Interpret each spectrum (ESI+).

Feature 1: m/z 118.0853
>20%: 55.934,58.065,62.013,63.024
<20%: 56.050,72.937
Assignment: Ion formula C5H12NO2+; adduct and structure open. Likely class: Carboxylic acids and derivatives. (p = 0.93). It comes off at 0.3 min.
Peaks: 56.050 C3H6N+ loss of C2H6O2; 58.065 C3H8N+ loss of C2H4O2

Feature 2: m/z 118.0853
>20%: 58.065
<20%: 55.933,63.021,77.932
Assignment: Ion formula C5H12NO2+; adduct and structure open. (p = 0.97). It comes off at 0.3 min.
Peaks: 58.065 C3H8N+ loss of C2H4O2

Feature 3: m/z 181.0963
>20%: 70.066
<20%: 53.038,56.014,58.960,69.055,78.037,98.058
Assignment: Ion formula C9H13N2O2+; adduct and structure open. (p = 0.99). It comes off at 0.6 min.
Peaks: 53.038 C4H5+; 56.014 C2H2NO+; 70.066 C4H8N+

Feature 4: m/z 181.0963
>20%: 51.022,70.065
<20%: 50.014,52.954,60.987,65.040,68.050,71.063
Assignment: Ion formula C9H13N2O2+; adduct and structure open. (p = 1.00). It comes off at 0.6 min.
Peaks: 51.022 C4H3+; 68.050 C4H6N+; 70.065 C4H8N+

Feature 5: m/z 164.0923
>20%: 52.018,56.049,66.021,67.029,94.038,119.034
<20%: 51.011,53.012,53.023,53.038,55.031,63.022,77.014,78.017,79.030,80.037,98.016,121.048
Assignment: C7H10N5+; most likely C7H9N5 as [M+H]+. No structure assigned. (p = 0.95). It comes off at 0.7 min.
Peaks: 52.018 C3H2N+; 53.038 C4H5+; 56.049 C3H6N+; 67.029 C3H3N2+ loss of C4H7N3; 77.014 C4HN2+ loss of C3H9N3; 79.030 C4H3N2+ loss of C3H7N3; 119.034 C5H3N4+ loss of C2H7N
Ranked candidates for C7H9N5 [M+H]+: 6-dimethylaminopurine, CN(C)c1ncnc2nc[nH]c12, p=0.43; N,N-dimethylpurin-4-amine, CN(C)C12N=CN=CC1=NC=N2, p=0.05; something else, p=0.52

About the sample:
Organism or sample type: Antarctic bacteria
MS platform: Agilent QTOF
Study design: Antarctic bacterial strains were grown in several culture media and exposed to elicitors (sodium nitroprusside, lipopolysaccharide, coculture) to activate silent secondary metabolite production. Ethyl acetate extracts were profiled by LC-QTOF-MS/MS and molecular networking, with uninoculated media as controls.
Sample: medium: M2
Title: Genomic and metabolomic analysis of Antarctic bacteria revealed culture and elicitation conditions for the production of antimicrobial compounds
Tags: Metabolome, Antarctic, Bacteria
